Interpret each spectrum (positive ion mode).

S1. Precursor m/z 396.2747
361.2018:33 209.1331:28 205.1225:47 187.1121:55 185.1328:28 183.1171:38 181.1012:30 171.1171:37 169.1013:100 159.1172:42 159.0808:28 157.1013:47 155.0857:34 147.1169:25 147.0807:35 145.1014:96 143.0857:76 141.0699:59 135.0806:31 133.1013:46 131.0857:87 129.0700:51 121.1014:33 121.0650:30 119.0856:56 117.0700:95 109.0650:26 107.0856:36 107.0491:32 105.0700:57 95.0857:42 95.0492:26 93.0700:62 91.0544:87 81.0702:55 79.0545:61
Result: Ion formula C22H38NO5+; adduct and structure open. Confidence 1.00. RT = 8.3 min.
Fragment ions: 209.1331 C16H17+ (C6H21NO5 lost) | 205.1225 C13H17O2+ (C9H21NO3 lost) | 187.1121 C13H15O+ | 185.1328 C14H17+ | 183.1171 C14H15+ | 181.1012 C14H13+ | 171.1171 C13H15+ | 169.1013 C13H13+ | 159.1172 C12H15+ | 159.0808 C11H11O+ | 157.1013 C12H13+ | 155.0857 C12H11+ | 147.1169 C11H15+ | 147.0807 C10H11O+ | 145.1014 C11H13+ | 143.0857 C11H11+ | 141.0699 C11H9+ | 135.0806 C9H11O+ | 133.1013 C10H13+ | 131.0857 C10H11+ | 129.0700 C10H9+ | 121.1014 C9H13+ | 121.0650 C8H9O+ | 119.0856 C9H11+ | 117.0700 C9H9+ | 109.0650 C7H9O+ | 107.0856 C8H11+ | 107.0491 C7H7O+ | 105.0700 C8H9+ | 95.0857 C7H11+ | 95.0492 C6H7O+ | 93.0700 C7H9+ | 91.0544 C7H7+ | 81.0702 C6H9+ | 79.0545 C6H7+

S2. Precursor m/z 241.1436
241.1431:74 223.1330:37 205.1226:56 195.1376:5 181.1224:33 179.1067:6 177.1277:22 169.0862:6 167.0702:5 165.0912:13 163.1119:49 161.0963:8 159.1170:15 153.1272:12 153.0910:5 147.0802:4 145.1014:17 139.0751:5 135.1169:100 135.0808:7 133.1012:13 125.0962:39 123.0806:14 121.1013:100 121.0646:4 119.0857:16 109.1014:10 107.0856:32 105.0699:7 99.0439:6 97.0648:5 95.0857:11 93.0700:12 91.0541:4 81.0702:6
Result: C13H21O4+; most likely C13H20O4 as [M+H]+. No structure assigned. Confidence 0.96. RT = 8.3 min.
Fragment ions: 241.1431 C13H21O4+ (precursor) | 223.1330 C13H19O3+ (H2O lost) | 205.1226 C13H17O2+ (2 H2O lost) | 195.1376 C12H19O2+ (CH2O2 lost) | 181.1224 C11H17O2+ (C2H4O2 lost) | 179.1067 C11H15O2+ (C2H6O2 lost) | 177.1277 C12H17O+ (CH2O2 + H2O lost) | 169.0862 C9H13O3+ (C4H8O lost) | 167.0702 C9H11O3+ (C4H10O lost) | 165.0912 C10H13O2+ (C3H8O2 lost) | 163.1119 C11H15O+ (C2H6O3 lost) | 161.0963 C11H13O+ (C2H8O3 lost) | 159.1170 C12H15+ (CH6O4 lost) | 153.1272 C10H17O+ (C3H4O3 lost) | 153.0910 C9H13O2+ (C4H8O2 lost) | 147.0802 C10H11O+ (C3H10O3 lost) | 145.1014 C11H13+ (C2H8O4 lost) | 139.0751 C8H11O2+ (C5H10O2 lost) | 135.1169 C10H15+ (C3H6O4 lost) | 135.0808 C9H11O+ (C4H10O3 lost) | 133.1012 C10H13+ (C3H8O4 lost) | 125.0962 C8H13O+ (C5H8O3 lost) | 123.0806 C8H11O+ (C5H10O3 lost) | 121.1013 C9H13+ (C4H8O4 lost) | 121.0646 C8H9O+ (C5H12O3 lost) | 119.0857 C9H11+ (C4H10O4 lost) | 109.1014 C8H13+ (C5H8O4 lost) | 107.0856 C8H11+ (C5H10O4 lost) | 105.0699 C8H9+ (C5H12O4 lost) | 99.0439 C5H7O2+ (C8H14O2 lost) | 97.0648 C6H9O+ (C7H12O3 lost) | 95.0857 C7H11+ (C6H10O4 lost) | 93.0700 C7H9+ (C6H12O4 lost) | 91.0541 C7H7+ (C6H14O4 lost) | 81.0702 C6H9+ (C7H12O4 lost)

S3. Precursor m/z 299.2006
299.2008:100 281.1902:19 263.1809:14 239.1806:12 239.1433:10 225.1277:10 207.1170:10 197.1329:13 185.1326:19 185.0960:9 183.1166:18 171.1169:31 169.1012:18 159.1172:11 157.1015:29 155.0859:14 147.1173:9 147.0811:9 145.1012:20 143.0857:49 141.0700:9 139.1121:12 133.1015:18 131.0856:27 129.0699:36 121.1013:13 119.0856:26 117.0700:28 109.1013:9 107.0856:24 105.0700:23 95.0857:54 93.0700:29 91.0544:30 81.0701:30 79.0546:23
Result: Ion formula C20H27O2+; adduct and structure open. Confidence 1.00. RT = 8.3 min.
Fragment ions: 299.2008 C20H27O2+ (precursor) | 281.1902 C20H25O+ (H2O lost) | 239.1806 C18H23+ (C2H4O2 lost) | 239.1433 C17H19O+ (C3H8O lost) | 225.1277 C16H17O+ (C4H10O lost) | 197.1329 C15H17+ (C5H10O2 lost) | 185.1326 C14H17+ (C6H10O2 lost) | 185.0960 C13H13O+ (C7H14O lost) | 183.1166 C14H15+ (C6H12O2 lost) | 171.1169 C13H15+ (C7H12O2 lost) | 169.1012 C13H13+ (C7H14O2 lost) | 159.1172 C12H15+ (C8H12O2 lost) | 157.1015 C12H13+ (C8H14O2 lost) | 155.0859 C12H11+ (C8H16O2 lost) | 147.1173 C11H15+ (C9H12O2 lost) | 147.0811 C10H11O+ (C10H16O lost) | 145.1012 C11H13+ (C9H14O2 lost) | 143.0857 C11H11+ (C9H16O2 lost) | 141.0700 C11H9+ (C9H18O2 lost) | 139.1121 C9H15O+ (C11H12O lost) | 133.1015 C10H13+ (C10H14O2 lost) | 131.0856 C10H11+ (C10H16O2 lost) | 129.0699 C10H9+ (C10H18O2 lost) | 121.1013 C9H13+ (C11H14O2 lost) | 119.0856 C9H11+ (C11H16O2 lost) | 117.0700 C9H9+ (C11H18O2 lost) | 109.1013 C8H13+ (C12H14O2 lost) | 107.0856 C8H11+ (C12H16O2 lost) | 105.0700 C8H9+ (C12H18O2 lost) | 95.0857 C7H11+ | 93.0700 C7H9+ | 91.0544 C7H7+ | 81.0701 C6H9+ | 79.0546 C6H7+

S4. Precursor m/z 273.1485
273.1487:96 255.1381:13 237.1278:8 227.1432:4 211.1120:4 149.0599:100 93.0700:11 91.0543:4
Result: Ion formula C17H21O3+; adduct and structure open. Confidence 0.99. RT = 8.3 min.
Fragment ions: 273.1487 C17H21O3+ (precursor) | 255.1381 C17H19O2+ (H2O lost) | 237.1278 C17H17O+ (2 H2O lost) | 227.1432 C16H19O+ (CH2O2 lost) | 211.1120 C15H15O+ (C2H6O2 lost) | 149.0599 C9H9O2+ (C8H12O lost) | 93.0700 C7H9+ (C10H12O3 lost) | 91.0543 C7H7+ (C10H14O3 lost)

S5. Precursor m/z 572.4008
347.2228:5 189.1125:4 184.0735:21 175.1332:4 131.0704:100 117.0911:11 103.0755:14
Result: C27H58NO11+; most likely C27H54O11 as [M+NH4]+. No structure assigned. Likely class: Organooxygen compounds. Confidence 0.94. RT = 8.4 min.
Fragment ions: 189.1125 C9H17O4+ | 184.0735 C9H12O4+• | 175.1332 C9H19O3+ | 131.0704 C6H11O3+ | 117.0911 C6H13O2+ | 103.0755 C5H11O2+

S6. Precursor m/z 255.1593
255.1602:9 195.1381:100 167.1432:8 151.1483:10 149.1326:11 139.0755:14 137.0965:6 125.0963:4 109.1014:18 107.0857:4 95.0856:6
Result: Ion formula C14H23O4+; adduct and structure open. Confidence 0.99. RT = 8.4 min.
Fragment ions: 255.1602 C14H23O4+ (precursor) | 195.1381 C12H19O2+ (C2H4O2 lost) | 167.1432 C11H19O+ (C3H4O3 lost) | 151.1483 C11H19+ (C3H4O4 lost) | 149.1326 C11H17+ (C3H6O4 lost) | 139.0755 C8H11O2+ (C6H12O2 lost) | 137.0965 C9H13O+ (C5H10O3 lost) | 125.0963 C8H13O+ (C6H10O3 lost) | 109.1014 C8H13+ (C6H10O4 lost) | 107.0857 C8H11+ (C6H12O4 lost) | 95.0856 C7H11+ (C7H12O4 lost)

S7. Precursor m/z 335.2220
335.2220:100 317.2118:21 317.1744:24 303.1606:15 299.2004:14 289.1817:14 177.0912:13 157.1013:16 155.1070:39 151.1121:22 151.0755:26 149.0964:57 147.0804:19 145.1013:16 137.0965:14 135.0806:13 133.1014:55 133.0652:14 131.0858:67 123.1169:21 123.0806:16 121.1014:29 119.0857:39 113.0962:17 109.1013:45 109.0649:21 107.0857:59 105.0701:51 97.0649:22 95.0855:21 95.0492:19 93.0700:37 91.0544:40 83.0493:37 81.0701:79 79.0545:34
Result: Ion formula C20H31O4+; adduct and structure open. Confidence 1.00. RT = 8.5 min.
Fragment ions: 335.2220 C20H31O4+ (precursor) | 317.2118 C20H29O3+ (H2O lost) | 299.2004 C20H27O2+ (2 H2O lost) | 177.0912 C11H13O2+ (C9H18O2 lost) | 157.1013 C12H13+ (C8H18O4 lost) | 155.1070 C9H15O2+ (C11H16O2 lost) | 151.1121 C10H15O+ (C10H16O3 lost) | 151.0755 C9H11O2+ (C11H20O2 lost) | 149.0964 C10H13O+ (C10H18O3 lost) | 147.0804 C10H11O+ (C10H20O3 lost) | 145.1013 C11H13+ (C9H18O4 lost) | 137.0965 C9H13O+ (C11H18O3 lost) | 135.0806 C9H11O+ | 133.1014 C10H13+ | 133.0652 C9H9O+ | 131.0858 C10H11+ | 123.1169 C9H15+ | 123.0806 C8H11O+ | 121.1014 C9H13+ | 119.0857 C9H11+ | 113.0962 C7H13O+ | 109.1013 C8H13+ | 109.0649 C7H9O+ | 107.0857 C8H11+ | 105.0701 C8H9+ | 97.0649 C6H9O+ | 95.0855 C7H11+ | 95.0492 C6H7O+ | 93.0700 C7H9+ | 91.0544 C7H7+ | 83.0493 C5H7O+ | 81.0701 C6H9+ | 79.0545 C6H7+

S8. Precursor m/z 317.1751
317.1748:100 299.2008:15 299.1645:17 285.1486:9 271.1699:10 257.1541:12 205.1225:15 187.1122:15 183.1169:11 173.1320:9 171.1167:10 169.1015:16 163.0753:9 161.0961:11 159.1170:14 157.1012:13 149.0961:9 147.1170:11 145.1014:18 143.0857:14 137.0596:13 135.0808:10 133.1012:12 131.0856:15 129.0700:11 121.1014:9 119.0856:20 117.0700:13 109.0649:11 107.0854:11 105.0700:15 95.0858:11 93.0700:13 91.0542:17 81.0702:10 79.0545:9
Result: Best ion formula, uncertain: C19H25O4+. Confidence 0.65. Possibly an in-source product of S7. RT = 8.5 min.
Fragment ions: 317.1748 C19H25O4+ (precursor) | 299.1645 C19H23O3+ (H2O lost) | 285.1486 C18H21O3+ (CH4O lost) | 271.1699 C18H23O2+ (CH2O2 lost) | 257.1541 C17H21O2+ (C2H4O2 lost) | 205.1225 C13H17O2+ (C6H8O2 lost) | 187.1122 C13H15O+ (C6H10O3 lost) | 183.1169 C14H15+ (C5H10O4 lost) | 173.1320 C13H17+ (C6H8O4 lost) | 171.1167 C13H15+ (C6H10O4 lost) | 169.1015 C13H13+ (C6H12O4 lost) | 163.0753 C10H11O2+ (C9H14O2 lost) | 161.0961 C11H13O+ (C8H12O3 lost) | 159.1170 C12H15+ (C7H10O4 lost) | 157.1012 C12H13+ (C7H12O4 lost) | 149.0961 C10H13O+ (C9H12O3 lost) | 147.1170 C11H15+ (C8H10O4 lost) | 145.1014 C11H13+ (C8H12O4 lost) | 143.0857 C11H11+ (C8H14O4 lost) | 137.0596 C8H9O2+ (C11H16O2 lost) | 135.0808 C9H11O+ (C10H14O3 lost) | 133.1012 C10H13+ (C9H12O4 lost) | 131.0856 C10H11+ (C9H14O4 lost) | 129.0700 C10H9+ (C9H16O4 lost) | 121.1014 C9H13+ (C10H12O4 lost) | 119.0856 C9H11+ (C10H14O4 lost) | 117.0700 C9H9+ | 109.0649 C7H9O+ | 107.0854 C8H11+ | 105.0700 C8H9+ | 95.0858 C7H11+ | 93.0700 C7H9+ | 91.0542 C7H7+ | 81.0702 C6H9+ | 79.0545 C6H7+

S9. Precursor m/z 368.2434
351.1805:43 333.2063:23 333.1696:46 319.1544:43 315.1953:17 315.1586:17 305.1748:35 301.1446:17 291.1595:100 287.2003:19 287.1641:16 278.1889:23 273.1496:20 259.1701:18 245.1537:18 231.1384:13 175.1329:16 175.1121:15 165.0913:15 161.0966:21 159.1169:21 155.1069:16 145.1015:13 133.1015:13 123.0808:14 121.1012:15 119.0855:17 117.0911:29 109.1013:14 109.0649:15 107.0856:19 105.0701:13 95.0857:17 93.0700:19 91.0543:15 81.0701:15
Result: C20H34NO5+; most likely C20H30O5 as [M+NH4]+. No structure assigned. Confidence 0.95. RT = 8.5 min.
Fragment ions: 333.2063 C20H29O4+ (H2O + NH3 lost) | 315.1953 C20H27O3+ (2 H2O + NH3 lost) | 305.1748 C18H25O4+ (C2H9NO lost) | 291.1595 C17H23O4+ (C3H11NO lost) | 287.2003 C19H27O2+ (CH7NO3 lost) | 287.1641 C18H23O3+ (C2H11NO2 lost) | 278.1889 C17H26O3+• | 273.1496 C17H21O3+ (C3H13NO2 lost) | 259.1701 C17H23O2+ (C3H11NO3 lost) | 175.1329 C9H19O3+ (C11H15NO2 lost) | 175.1121 C12H15O+ (C8H19NO4 lost) | 165.0913 C10H13O2+ | 161.0966 C11H13O+ | 159.1169 C12H15+ | 155.1069 C9H15O2+ | 145.1015 C11H13+ | 133.1015 C10H13+ | 123.0808 C8H11O+ | 121.1012 C9H13+ | 119.0855 C9H11+ | 117.0911 C6H13O2+ | 109.1013 C8H13+ | 109.0649 C7H9O+ | 107.0856 C8H11+ | 105.0701 C8H9+ | 95.0857 C7H11+ | 93.0700 C7H9+ | 91.0543 C7H7+ | 81.0701 C6H9+

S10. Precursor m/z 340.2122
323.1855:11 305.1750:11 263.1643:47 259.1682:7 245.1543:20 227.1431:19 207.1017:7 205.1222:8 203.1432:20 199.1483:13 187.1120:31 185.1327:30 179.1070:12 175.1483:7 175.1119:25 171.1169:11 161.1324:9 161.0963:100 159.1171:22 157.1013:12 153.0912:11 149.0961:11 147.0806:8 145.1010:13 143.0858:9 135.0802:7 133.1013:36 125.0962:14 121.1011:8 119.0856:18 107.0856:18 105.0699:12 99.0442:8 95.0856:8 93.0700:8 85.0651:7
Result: Ion formula C18H30NO5+; adduct and structure open. Confidence 1.00. RT = 8.5 min.
Fragment ions: 323.1855 C18H27O5+ (NH3 lost) | 305.1750 C18H25O4+ (H2O + NH3 lost) | 263.1643 C16H23O3+ (C2H7NO2 lost) | 245.1543 C16H21O2+ (C2H9NO3 lost) | 227.1431 C16H19O+ (C2H11NO4 lost) | 207.1017 C12H15O3+ (C6H15NO2 lost) | 205.1222 C13H17O2+ (C5H13NO3 lost) | 203.1432 C14H19O+ (C4H11NO4 lost) | 199.1483 C15H19+ (C3H11NO5 lost) | 187.1120 C13H15O+ (C5H15NO4 lost) | 185.1327 C14H17+ (C4H13NO5 lost) | 179.1070 C11H15O2+ (C7H15NO3 lost) | 175.1483 C13H19+ (C5H11NO5 lost) | 175.1119 C12H15O+ (C6H15NO4 lost) | 171.1169 C13H15+ (C5H15NO5 lost) | 161.1324 C12H17+ (C6H13NO5 lost) | 161.0963 C11H13O+ (C7H17NO4 lost) | 159.1171 C12H15+ (C6H15NO5 lost) | 157.1013 C12H13+ (C6H17NO5 lost) | 153.0912 C9H13O2+ (C9H17NO3 lost) | 149.0961 C10H13O+ (C8H17NO4 lost) | 147.0806 C10H11O+ (C8H19NO4 lost) | 145.1010 C11H13+ (C7H17NO5 lost) | 143.0858 C11H11+ (C7H19NO5 lost) | 135.0802 C9H11O+ | 133.1013 C10H13+ | 125.0962 C8H13O+ | 121.1011 C9H13+ | 119.0856 C9H11+ | 107.0856 C8H11+ | 105.0699 C8H9+ | 99.0442 C5H7O2+ | 95.0856 C7H11+ | 93.0700 C7H9+ | 85.0651 C5H9O+

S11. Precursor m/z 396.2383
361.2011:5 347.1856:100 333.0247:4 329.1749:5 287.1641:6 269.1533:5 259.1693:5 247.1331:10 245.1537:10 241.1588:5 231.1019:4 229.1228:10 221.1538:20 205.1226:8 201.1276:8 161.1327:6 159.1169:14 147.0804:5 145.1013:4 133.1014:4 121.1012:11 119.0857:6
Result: C21H34NO6+; most likely C21H30O6 as [M+NH4]+. No structure assigned. Confidence 0.98. RT = 8.5 min.
Fragment ions: 361.2011 C21H29O5+ (H2O + NH3 lost) | 347.1856 C20H27O5+ (CH7NO lost) | 329.1749 C20H25O4+ (CH9NO2 lost) | 287.1641 C18H23O3+ (C3H11NO3 lost) | 269.1533 C18H21O2+ (C3H13NO4 lost) | 259.1693 C17H23O2+ (C4H11NO4 lost) | 247.1331 C15H19O3+ (C6H15NO3 lost) | 245.1537 C16H21O2+ (C5H13NO4 lost) | 221.1538 C14H21O2+ (C7H13NO4 lost) | 205.1226 C13H17O2+ (C8H17NO4 lost) | 201.1276 C14H17O+ (C7H17NO5 lost) | 161.1327 C12H17+ | 159.1169 C12H15+ | 147.0804 C10H11O+ | 145.1013 C11H13+ | 133.1014 C10H13+ | 121.1012 C9H13+ | 119.0857 C9H11+

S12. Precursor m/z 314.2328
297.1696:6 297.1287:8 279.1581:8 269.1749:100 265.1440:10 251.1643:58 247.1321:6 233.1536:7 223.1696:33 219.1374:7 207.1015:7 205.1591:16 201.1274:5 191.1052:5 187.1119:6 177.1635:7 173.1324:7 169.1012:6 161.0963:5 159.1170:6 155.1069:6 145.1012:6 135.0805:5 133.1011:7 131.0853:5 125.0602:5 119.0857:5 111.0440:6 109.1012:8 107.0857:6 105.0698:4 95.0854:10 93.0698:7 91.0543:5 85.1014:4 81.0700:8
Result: C17H32NO4+; most likely C17H28O4 as [M+NH4]+. No structure assigned. Confidence 0.91. RT = 8.5 min.
Fragment ions: 269.1749 C15H25O4+ (C2H7N lost) | 251.1643 C15H23O3+ (C2H9NO lost) | 233.1536 C15H21O2+ (C2H11NO2 lost) | 223.1696 C14H23O2+ (C3H9NO2 lost) | 219.1374 C14H19O2+ (C3H13NO2 lost) | 205.1591 C14H21O+ (C3H11NO3 lost) | 201.1274 C14H17O+ (C3H15NO3 lost) | 177.1635 C13H21+ (C4H11NO4 lost) | 169.1012 C13H13+ (C4H19NO4 lost) | 161.0963 C11H13O+ (C6H19NO3 lost) | 159.1170 C12H15+ (C5H17NO4 lost) | 155.1069 C9H15O2+ (C8H17NO2 lost) | 145.1012 C11H13+ (C6H19NO4 lost) | 135.0805 C9H11O+ (C8H21NO3 lost) | 133.1011 C10H13+ (C7H19NO4 lost) | 131.0853 C10H11+ (C7H21NO4 lost) | 125.0602 C7H9O2+ (C10H23NO2 lost) | 119.0857 C9H11+ (C8H21NO4 lost) | 111.0440 C6H7O2+ | 109.1012 C8H13+ | 107.0857 C8H11+ | 105.0698 C8H9+ | 95.0854 C7H11+ | 93.0698 C7H9+ | 91.0543 C7H7+ | 85.1014 C6H13+ | 81.0700 C6H9+

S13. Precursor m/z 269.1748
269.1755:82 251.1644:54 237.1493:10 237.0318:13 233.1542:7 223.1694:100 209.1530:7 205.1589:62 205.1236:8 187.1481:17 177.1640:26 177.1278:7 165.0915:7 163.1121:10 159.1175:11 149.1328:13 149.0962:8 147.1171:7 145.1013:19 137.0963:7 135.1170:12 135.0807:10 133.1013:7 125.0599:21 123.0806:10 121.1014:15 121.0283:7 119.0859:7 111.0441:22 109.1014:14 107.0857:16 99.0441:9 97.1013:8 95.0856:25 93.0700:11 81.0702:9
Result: Ion formula C15H25O4+; adduct and structure open. Confidence 1.00. RT = 8.5 min.
Fragment ions: 269.1755 C15H25O4+ (precursor) | 251.1644 C15H23O3+ (H2O lost) | 237.1493 C14H21O3+ (CH4O lost) | 233.1542 C15H21O2+ (2 H2O lost) | 223.1694 C14H23O2+ (CH2O2 lost) | 209.1530 C13H21O2+ (C2H4O2 lost) | 205.1589 C14H21O+ (CH2O2 + H2O lost) | 187.1481 C14H19+ (CH6O4 lost) | 177.1640 C13H21+ (C2H4O4 lost) | 177.1278 C12H17O+ (C3H8O3 lost) | 165.0915 C10H13O2+ (C5H12O2 lost) | 163.1121 C11H15O+ (C4H10O3 lost) | 159.1175 C12H15+ (C3H10O4 lost) | 149.1328 C11H17+ (C4H8O4 lost) | 149.0962 C10H13O+ (C5H12O3 lost) | 147.1171 C11H15+ (C4H10O4 lost) | 145.1013 C11H13+ (C4H12O4 lost) | 137.0963 C9H13O+ (C6H12O3 lost) | 135.1170 C10H15+ (C5H10O4 lost) | 135.0807 C9H11O+ (C6H14O3 lost) | 133.1013 C10H13+ (C5H12O4 lost) | 125.0599 C7H9O2+ (C8H16O2 lost) | 123.0806 C8H11O+ (C7H14O3 lost) | 121.1014 C9H13+ (C6H12O4 lost) | 121.0283 C7H5O2+ (C8H20O2 lost) | 119.0859 C9H11+ (C6H14O4 lost) | 111.0441 C6H7O2+ (C9H18O2 lost) | 109.1014 C8H13+ (C7H12O4 lost) | 107.0857 C8H11+ (C7H14O4 lost) | 99.0441 C5H7O2+ (C10H18O2 lost) | 97.1013 C7H13+ (C8H12O4 lost) | 95.0856 C7H11+ (C8H14O4 lost) | 93.0700 C7H9+ (C8H16O4 lost) | 81.0702 C6H9+ (C9H16O4 lost)

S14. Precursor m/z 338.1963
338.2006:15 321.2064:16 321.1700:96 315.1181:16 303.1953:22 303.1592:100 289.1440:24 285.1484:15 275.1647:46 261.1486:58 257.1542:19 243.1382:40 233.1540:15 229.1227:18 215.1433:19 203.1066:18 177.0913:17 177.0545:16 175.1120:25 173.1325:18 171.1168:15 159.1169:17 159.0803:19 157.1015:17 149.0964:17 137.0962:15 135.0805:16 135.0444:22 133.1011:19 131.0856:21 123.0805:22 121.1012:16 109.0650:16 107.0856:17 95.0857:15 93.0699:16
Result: C18H28NO5+; most likely C18H24O5 as [M+NH4]+. No structure assigned. Confidence 0.97. RT = 8.5 min.
Fragment ions: 338.2006 C18H28NO5+ (precursor) | 321.1700 C18H25O5+ (NH3 lost) | 303.1592 C18H23O4+ (H2O + NH3 lost) | 289.1440 C17H21O4+ (CH7NO lost) | 285.1484 C18H21O3+ (2 H2O + NH3 lost) | 275.1647 C17H23O3+ (CH5NO2 lost) | 261.1486 C16H21O3+ (C2H7NO2 lost) | 257.1542 C17H21O2+ (CH7NO3 lost) | 243.1382 C16H19O2+ (C2H9NO3 lost) | 233.1540 C15H21O2+ (C3H7NO3 lost) | 229.1227 C15H17O2+ (C3H11NO3 lost) | 215.1433 C15H19O+ (C3H9NO4 lost) | 203.1066 C13H15O2+ (C5H13NO3 lost) | 177.0913 C11H13O2+ (C7H15NO3 lost) | 177.0545 C10H9O3+ (C8H19NO2 lost) | 175.1120 C12H15O+ (C6H13NO4 lost) | 173.1325 C13H17+ (C5H11NO5 lost) | 171.1168 C13H15+ (C5H13NO5 lost) | 159.1169 C12H15+ (C6H13NO5 lost) | 159.0803 C11H11O+ (C7H17NO4 lost) | 157.1015 C12H13+ (C6H15NO5 lost) | 149.0964 C10H13O+ (C8H15NO4 lost) | 137.0962 C9H13O+ | 135.0805 C9H11O+ | 135.0444 C8H7O2+ | 133.1011 C10H13+ | 131.0856 C10H11+ | 123.0805 C8H11O+ | 121.1012 C9H13+ | 109.0650 C7H9O+ | 107.0856 C8H11+ | 95.0857 C7H11+ | 93.0699 C7H9+

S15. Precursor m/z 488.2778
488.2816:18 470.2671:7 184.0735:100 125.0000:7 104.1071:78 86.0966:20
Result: Fragments are those of a lysophosphatidylcholine. Mass fits LPC 16:4, C24H42NO7P, as [M+H]+. The chain is known only by its carbons and double bonds. RT = 8.5 min.
Fragment ions: 488.2816 C24H43NO7P+ (precursor) | 470.2671 C24H41NO6P+ (H2O lost) | 184.0735 C5H15NO4P+ | 125.0000 C2H6O4P+ | 104.1071 C5H14NO+ | 86.0966 C5H12N+

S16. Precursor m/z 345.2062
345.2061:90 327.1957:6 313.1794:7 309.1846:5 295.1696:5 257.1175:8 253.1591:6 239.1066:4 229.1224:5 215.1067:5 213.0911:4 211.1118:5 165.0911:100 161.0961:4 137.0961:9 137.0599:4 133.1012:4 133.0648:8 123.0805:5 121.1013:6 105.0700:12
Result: Ion formula C21H29O4+; adduct and structure open. Confidence 1.00. RT = 8.5 min.
Fragment ions: 345.2061 C21H29O4+ (precursor) | 327.1957 C21H27O3+ (H2O lost) | 313.1794 C20H25O3+ (CH4O lost) | 309.1846 C21H25O2+ (2 H2O lost) | 295.1696 C20H23O2+ (CH6O2 lost) | 257.1175 C16H17O3+ (C5H12O lost) | 253.1591 C18H21O+ (C3H8O3 lost) | 229.1224 C15H17O2+ (C6H12O2 lost) | 215.1067 C14H15O2+ (C7H14O2 lost) | 213.0911 C14H13O2+ (C7H16O2 lost) | 211.1118 C15H15O+ (C6H14O3 lost) | 165.0911 C10H13O2+ (C11H16O2 lost) | 161.0961 C11H13O+ (C10H16O3 lost) | 137.0961 C9H13O+ | 137.0599 C8H9O2+ | 133.1012 C10H13+ | 133.0648 C9H9O+ | 123.0805 C8H11O+ | 121.1013 C9H13+ | 105.0700 C8H9+

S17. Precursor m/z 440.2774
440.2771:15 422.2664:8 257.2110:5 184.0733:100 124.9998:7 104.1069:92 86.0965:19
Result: Level 3: LPC 12:0 | C20H42NO7P | [M+H]+. The spectrum gives chain length, not branching or attachment site. RT = 8.5 min.
Fragment ions: 440.2771 C20H43NO7P+ (precursor) | 422.2664 C20H41NO6P+ (H2O lost) | 257.2110 C15H29O3+ (C5H14NO4P lost) | 184.0733 C5H15NO4P+ | 124.9998 C2H6O4P+ | 104.1069 C5H14NO+ | 86.0965 C5H12N+

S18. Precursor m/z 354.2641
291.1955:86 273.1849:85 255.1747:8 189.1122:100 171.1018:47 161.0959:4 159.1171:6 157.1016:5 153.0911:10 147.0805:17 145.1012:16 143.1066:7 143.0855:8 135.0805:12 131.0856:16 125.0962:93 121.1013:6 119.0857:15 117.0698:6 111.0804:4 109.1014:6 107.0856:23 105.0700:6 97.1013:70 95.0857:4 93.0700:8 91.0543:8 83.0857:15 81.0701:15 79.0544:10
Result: C20H36NO4+; most likely C20H32O4 as [M+NH4]+. No structure assigned. Confidence 0.77. RT = 8.6 min.
Fragment ions: 291.1955 C18H27O3+ (C2H9NO lost) | 273.1849 C18H25O2+ (C2H11NO2 lost) | 255.1747 C18H23O+ (C2H13NO3 lost) | 189.1122 C9H17O4+ (C11H19N lost) | 171.1018 C9H15O3+ (C11H21NO lost) | 161.0959 C11H13O+ (C9H23NO3 lost) | 159.1171 C12H15+ (C8H21NO4 lost) | 157.1016 C12H13+ (C8H23NO4 lost) | 153.0911 C9H13O2+ | 147.0805 C10H11O+ | 145.1012 C11H13+ | 143.1066 C8H15O2+ | 143.0855 C11H11+ | 135.0805 C9H11O+ | 131.0856 C10H11+ | 125.0962 C8H13O+ | 121.1013 C9H13+ | 119.0857 C9H11+ | 117.0698 C9H9+ | 111.0804 C7H11O+ | 109.1014 C8H13+ | 107.0856 C8H11+ | 105.0700 C8H9+ | 97.1013 C7H13+ | 95.0857 C7H11+ | 93.0700 C7H9+ | 91.0543 C7H7+ | 83.0857 C6H11+ | 81.0701 C6H9+ | 79.0544 C6H7+

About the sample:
Source given for the study: Ocean Environmental Samples
Acquired on: Q Exactive
Study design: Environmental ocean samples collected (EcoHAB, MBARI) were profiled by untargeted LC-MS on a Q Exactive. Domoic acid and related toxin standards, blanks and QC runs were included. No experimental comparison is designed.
This injection: method: Q Exactive
Project: 220420 EcoHABMBARI0421 EnvMetabOrbi
Repository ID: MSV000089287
